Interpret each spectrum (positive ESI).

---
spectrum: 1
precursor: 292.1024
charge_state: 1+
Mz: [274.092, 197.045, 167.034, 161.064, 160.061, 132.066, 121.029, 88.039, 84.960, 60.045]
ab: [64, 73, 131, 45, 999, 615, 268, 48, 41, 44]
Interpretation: Ion formula C11H18NO8+; adduct and structure open. tR 8.6 min.
Fragment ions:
60.045 = C2H6NO+
88.039 = C3H6NO2+
121.029 = C7H5O2+
132.066 = C5H10NO3+
160.061 = C6H10NO4+
167.034 = C8H7O4+
197.045 = C9H9O5+ loss of C2H9NO3
274.092 = C11H16NO7+ loss of H2O

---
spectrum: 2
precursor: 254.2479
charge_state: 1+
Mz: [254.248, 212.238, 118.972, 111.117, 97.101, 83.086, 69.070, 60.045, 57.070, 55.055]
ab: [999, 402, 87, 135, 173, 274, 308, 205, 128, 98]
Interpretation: Likely formula C16H31NO ([M+H]+, ion C16H32NO+). tR 7.6 min.
Fragment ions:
55.055 = C4H7+
57.070 = C4H9+
60.045 = C2H6NO+
69.070 = C5H9+
83.086 = C6H11+
97.101 = C7H13+
111.117 = C8H15+
212.238 = C14H30N+ loss of C2H2O
254.248 = C16H32NO+ (precursor)

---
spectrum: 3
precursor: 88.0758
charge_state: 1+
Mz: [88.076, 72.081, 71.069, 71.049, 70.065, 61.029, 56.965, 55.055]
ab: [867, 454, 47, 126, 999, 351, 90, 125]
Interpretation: Likely formula C4H9NO ([M+H]+, ion C4H10NO+). tR 8.9 min.
Fragment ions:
70.065 = C4H8N+ loss of H2O
71.049 = C4H7O+ loss of NH3
88.076 = C4H10NO+ (precursor)
Structure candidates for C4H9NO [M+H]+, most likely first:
Isobutyramide, CC(C)C(N)=O 25%
3-aminobutan-2-one, CC(=O)C(C)N 5%
none of these 70%

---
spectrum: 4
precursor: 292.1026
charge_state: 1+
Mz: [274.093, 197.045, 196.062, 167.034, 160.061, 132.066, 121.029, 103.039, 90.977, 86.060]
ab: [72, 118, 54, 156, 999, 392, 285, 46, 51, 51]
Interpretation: Ion formula C11H18NO8+; adduct and structure open. tR 8.8 min.
Fragment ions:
86.060 = C4H8NO+
103.039 = C4H7O3+
121.029 = C7H5O2+
132.066 = C5H10NO3+
160.061 = C6H10NO4+
167.034 = C8H7O4+
196.062 = C9H10NO4+ loss of C2H8O4
197.045 = C9H9O5+ loss of C2H9NO3
274.093 = C11H16NO7+ loss of H2O

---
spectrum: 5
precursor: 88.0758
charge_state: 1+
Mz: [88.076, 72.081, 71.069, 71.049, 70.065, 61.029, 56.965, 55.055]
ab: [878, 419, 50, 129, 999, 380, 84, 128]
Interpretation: Likely formula C4H9NO ([M+H]+, ion C4H10NO+). tR 8.8 min.
Fragment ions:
70.065 = C4H8N+ loss of H2O
71.049 = C4H7O+ loss of NH3
88.076 = C4H10NO+ (precursor)
Structure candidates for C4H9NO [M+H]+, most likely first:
Isobutyramide, CC(C)C(N)=O 25%
3-aminobutan-2-one, CC(=O)C(C)N 5%
none of these 70%

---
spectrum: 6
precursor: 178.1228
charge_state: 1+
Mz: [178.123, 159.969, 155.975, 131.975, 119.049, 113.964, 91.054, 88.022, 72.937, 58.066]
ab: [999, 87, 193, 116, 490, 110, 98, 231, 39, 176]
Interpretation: Ion formula C11H16NO+; adduct and structure open. tR 9.0 min.
Fragment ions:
58.066 = C3H8N+
91.054 = C7H7+ loss of C4H9NO
119.049 = C8H7O+ loss of C3H9N
178.123 = C11H16NO+ (precursor)
Structure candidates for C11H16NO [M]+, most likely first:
(2-formylphenyl)methyl-trimethylazanium, C[N+](C)(C)Cc1ccccc1C=O 29%
(3-formylphenyl)methyl-trimethylazanium, C[N+](C)(C)Cc1cccc(C=O)c1 23%
trimethyl(phenacyl)azanium, C[N+](C)(C)CC(=O)c1ccccc1 12%
(4-formylphenyl)methyl-trimethylazanium, C[N+](C)(C)Cc1ccc(C=O)cc1 4%
none of these 32%

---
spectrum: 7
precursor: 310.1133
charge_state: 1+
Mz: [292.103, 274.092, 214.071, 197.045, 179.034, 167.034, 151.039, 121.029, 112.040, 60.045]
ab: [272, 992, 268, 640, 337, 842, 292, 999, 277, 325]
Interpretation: C11H19NO9, seen as [M+H]+. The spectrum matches N-acetylneuraminate, CC(O)=NC1C(O)CC(O)(C(=O)O)OC1C(O)C(O)CO (MSI level 2). Ambiguous: Aceneuramic acid (CC(=O)NC(C(O)CC(=O)C(=O)O)C(O)C(O)C(O)CO) fits too. tR 8.4 min.
Fragment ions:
60.045 = C2H6NO+
112.040 = C5H6NO2+
121.029 = C7H5O2+
151.039 = C8H7O3+
167.034 = C8H7O4+
179.034 = C9H7O4+
197.045 = C9H9O5+
214.071 = C9H12NO5+ loss of C2H8O4
274.092 = C11H16NO7+ loss of 2 H2O
292.103 = C11H18NO8+ loss of H2O

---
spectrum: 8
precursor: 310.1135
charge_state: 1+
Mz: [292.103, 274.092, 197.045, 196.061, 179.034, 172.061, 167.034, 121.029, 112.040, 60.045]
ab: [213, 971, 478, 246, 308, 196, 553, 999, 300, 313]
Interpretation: C11H19NO9, seen as [M+H]+. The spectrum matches N-acetylneuraminate, CC(O)=NC1C(O)CC(O)(C(=O)O)OC1C(O)C(O)CO (MSI level 2). The spectrum does not separate it from Aceneuramic acid (CC(=O)NC(C(O)CC(=O)C(=O)O)C(O)C(O)C(O)CO). tR 8.8 min.
Fragment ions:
60.045 = C2H6NO+
112.040 = C5H6NO2+
121.029 = C7H5O2+
167.034 = C8H7O4+
172.061 = C7H10NO4+
179.034 = C9H7O4+
196.061 = C9H10NO4+
197.045 = C9H9O5+
274.092 = C11H16NO7+ loss of 2 H2O
292.103 = C11H18NO8+ loss of H2O

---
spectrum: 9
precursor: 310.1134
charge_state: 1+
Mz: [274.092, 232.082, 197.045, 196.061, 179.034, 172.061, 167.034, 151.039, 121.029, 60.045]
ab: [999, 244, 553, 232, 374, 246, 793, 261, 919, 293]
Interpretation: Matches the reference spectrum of N-acetylneuraminate. Formula C11H19NO9, ion [M+H]+, structure CC(O)=NC1C(O)CC(O)(C(=O)O)OC1C(O)C(O)CO. Alternative with the same formula: Aceneuramic acid (CC(=O)NC(C(O)CC(=O)C(=O)O)C(O)C(O)C(O)CO). tR 8.6 min.
Fragment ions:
60.045 = C2H6NO+
121.029 = C7H5O2+
151.039 = C8H7O3+
167.034 = C8H7O4+
172.061 = C7H10NO4+
179.034 = C9H7O4+
196.061 = C9H10NO4+
197.045 = C9H9O5+
232.082 = C9H14NO6+ loss of C2H6O3
274.092 = C11H16NO7+ loss of 2 H2O

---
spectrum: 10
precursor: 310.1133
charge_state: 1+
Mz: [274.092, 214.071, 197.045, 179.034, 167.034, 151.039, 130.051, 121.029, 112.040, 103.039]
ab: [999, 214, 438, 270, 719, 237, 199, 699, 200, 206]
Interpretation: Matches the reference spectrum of N-acetylneuraminate. Formula C11H19NO9, ion [M+H]+, structure C(O)(C(O)CO)C1OC(O)(C(=O)O)CC(O)C1N=C(C)O. The isomer Aceneuramic acid (CC(=O)NC(C(O)CC(=O)C(=O)O)C(O)C(O)C(O)CO) fits about as well. tR 8.2 min.
Fragment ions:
103.039 = C4H7O3+
112.040 = C5H6NO2+
121.029 = C7H5O2+
130.051 = C5H8NO3+
151.039 = C8H7O3+
167.034 = C8H7O4+
179.034 = C9H7O4+
197.045 = C9H9O5+
214.071 = C9H12NO5+ loss of C2H8O4
274.092 = C11H16NO7+ loss of 2 H2O

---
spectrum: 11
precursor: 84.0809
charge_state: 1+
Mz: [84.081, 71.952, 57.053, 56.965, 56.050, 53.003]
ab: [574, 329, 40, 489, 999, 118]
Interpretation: Ion formula C5H10N+; adduct and structure open. tR 8.2 min.
Fragment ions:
56.050 = C3H6N+ loss of C2H4
84.081 = C5H10N+ (precursor)
Structure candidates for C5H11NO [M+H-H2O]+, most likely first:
N-Butylformamide, CCCCNC=O 9%
Pentanamide, CCCCC(N)=O 5%
N-Isobutylformamide, CC(C)CNC=O 3%
Diethylformamide, CCN(C=O)CC 3%
none of these 80%

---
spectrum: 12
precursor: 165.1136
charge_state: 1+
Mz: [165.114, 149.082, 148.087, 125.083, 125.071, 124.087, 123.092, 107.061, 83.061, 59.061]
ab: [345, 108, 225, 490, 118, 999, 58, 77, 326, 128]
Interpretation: Ion formula C8H13N4+; adduct and structure open. tR 7.6 min.
Fragment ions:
59.061 = C2H7N2+
83.061 = C4H7N2+ loss of C4H6N2
107.061 = C6H7N2+ loss of C2H6N2
123.092 = C7H11N2+ loss of CH2N2
124.087 = C6H10N3+ loss of C2H3N
125.083 = C5H9N4+ loss of C3H4
148.087 = C8H10N3+ loss of NH3
149.082 = C7H9N4+ loss of CH4
165.114 = C8H13N4+ (precursor)

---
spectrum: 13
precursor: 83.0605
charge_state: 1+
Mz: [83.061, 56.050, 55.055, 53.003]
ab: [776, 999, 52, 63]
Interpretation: Likely formula C4H6N2 ([M+H]+, ion C4H7N2+). tR 7.9 min.
Fragment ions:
56.050 = C3H6N+ loss of HCN
83.061 = C4H7N2+ (precursor)
Structure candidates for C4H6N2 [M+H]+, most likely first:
Fomepizole, Cc1cn[nH]c1 21%
4-methylimidazole, Cc1cnc[nH]1 7%
none of these 72%

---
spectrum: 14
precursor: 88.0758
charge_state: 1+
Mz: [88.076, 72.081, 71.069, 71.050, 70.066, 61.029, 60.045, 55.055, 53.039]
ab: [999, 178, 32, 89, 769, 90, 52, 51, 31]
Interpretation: Likely formula C4H9NO ([M+H]+, ion C4H10NO+). tR 8.0 min.
Fragment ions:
53.039 = C4H5+ loss of H2O + NH3
60.045 = C2H6NO+ loss of C2H4
70.066 = C4H8N+ loss of H2O
71.050 = C4H7O+ loss of NH3
88.076 = C4H10NO+ (precursor)
Structure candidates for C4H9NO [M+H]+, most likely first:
Isobutyramide, CC(C)C(N)=O 24%
3-aminobutan-2-one, CC(=O)C(C)N 5%
none of these 71%

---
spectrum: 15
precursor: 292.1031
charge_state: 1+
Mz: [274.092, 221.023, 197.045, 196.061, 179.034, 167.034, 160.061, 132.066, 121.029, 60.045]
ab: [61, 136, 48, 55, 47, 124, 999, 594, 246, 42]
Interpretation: Ion formula C11H18NO8+; adduct and structure open. tR 8.4 min.
Fragment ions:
60.045 = C2H6NO+
121.029 = C7H5O2+
132.066 = C5H10NO3+
160.061 = C6H10NO4+
167.034 = C8H7O4+
179.034 = C9H7O4+
196.061 = C9H10NO4+ loss of C2H8O4
197.045 = C9H9O5+ loss of C2H9NO3
274.092 = C11H16NO7+ loss of H2O

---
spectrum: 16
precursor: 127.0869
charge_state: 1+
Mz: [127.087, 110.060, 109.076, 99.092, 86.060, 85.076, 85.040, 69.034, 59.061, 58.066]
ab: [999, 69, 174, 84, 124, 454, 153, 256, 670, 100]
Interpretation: Ion formula C6H11N2O+; adduct and structure open. tR 7.7 min.
Fragment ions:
58.066 = C3H8N+ loss of C3H3NO
59.061 = C2H7N2+ loss of C4H4O
69.034 = C4H5O+ loss of C2H6N2
85.040 = C3H5N2O+ loss of C3H6
85.076 = C4H9N2+ loss of C2H2O
86.060 = C4H8NO+ loss of C2H3N
99.092 = C5H11N2+ loss of CO
109.076 = C6H9N2+ loss of H2O
110.060 = C6H8NO+ loss of NH3
127.087 = C6H11N2O+ (precursor)

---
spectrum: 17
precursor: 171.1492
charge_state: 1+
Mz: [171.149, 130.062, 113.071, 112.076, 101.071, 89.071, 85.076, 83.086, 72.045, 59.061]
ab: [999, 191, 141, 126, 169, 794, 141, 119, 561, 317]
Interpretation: Likely formula C9H18N2O ([M+H]+, ion C9H19N2O+). tR 7.7 min.
Fragment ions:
59.061 = C2H7N2+
72.045 = C3H6NO+ loss of C6H13N
83.086 = C6H11+ loss of C3H8N2O
85.076 = C4H9N2+ loss of C5H10O
89.071 = C3H9N2O+ loss of C6H10
101.071 = C4H9N2O+ loss of C5H10
112.076 = C6H10NO+ loss of C3H9N
113.071 = C5H9N2O+ loss of C4H10
171.149 = C9H19N2O+ (precursor)
Structure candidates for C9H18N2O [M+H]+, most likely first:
N-[(cyclohexylamino)methyl]acetamide, CC(=O)NCNC1CCCCC1 5%
3-(cyclohexylamino)propanamide, NC(=O)CCNC1CCCCC1 4%
3-Cyclohexyl-1,1-dimethylurea, CN(C)C(=O)NC1CCCCC1 3%
none of these 88%

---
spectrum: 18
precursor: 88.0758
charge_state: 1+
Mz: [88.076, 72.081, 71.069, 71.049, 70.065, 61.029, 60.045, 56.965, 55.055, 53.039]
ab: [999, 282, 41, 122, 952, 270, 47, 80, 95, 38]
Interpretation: Likely formula C4H9NO ([M+H]+, ion C4H10NO+). tR 8.2 min.
Fragment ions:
53.039 = C4H5+ loss of H2O + NH3
60.045 = C2H6NO+ loss of C2H4
70.065 = C4H8N+ loss of H2O
71.049 = C4H7O+ loss of NH3
88.076 = C4H10NO+ (precursor)
Structure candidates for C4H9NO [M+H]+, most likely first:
Isobutyramide, CC(C)C(N)=O 25%
3-aminobutan-2-one, CC(=O)C(C)N 5%
none of these 70%

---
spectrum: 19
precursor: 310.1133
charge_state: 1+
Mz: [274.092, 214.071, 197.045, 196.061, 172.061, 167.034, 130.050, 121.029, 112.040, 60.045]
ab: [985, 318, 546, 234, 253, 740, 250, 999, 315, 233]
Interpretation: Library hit: N-acetylneuraminate; C11H19NO9; [M+H]+; CC(O)=NC1C(O)CC(O)(C(=O)O)OC1C(O)C(O)CO. Could also be Aceneuramic acid (CC(=O)NC(C(O)CC(=O)C(=O)O)C(O)C(O)C(O)CO). tR 8.9 min.
Fragment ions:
60.045 = C2H6NO+
112.040 = C5H6NO2+
121.029 = C7H5O2+
130.050 = C5H8NO3+
167.034 = C8H7O4+
172.061 = C7H10NO4+
196.061 = C9H10NO4+
197.045 = C9H9O5+
214.071 = C9H12NO5+ loss of C2H8O4
274.092 = C11H16NO7+ loss of 2 H2O

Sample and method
Organism: Mus musculus
MS platform: Q Exactive
Study design: Plasma from mice raised for 10 weeks under normal oxygen, intermittent hypoxia or intermittent hypercapnia, as a model of obstructive sleep apnea.
This injection: time: 10 weeks; material: blood plasma
Dataset: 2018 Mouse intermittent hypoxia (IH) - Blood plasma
Keywords: intermittent hypoxia, Blood plasma
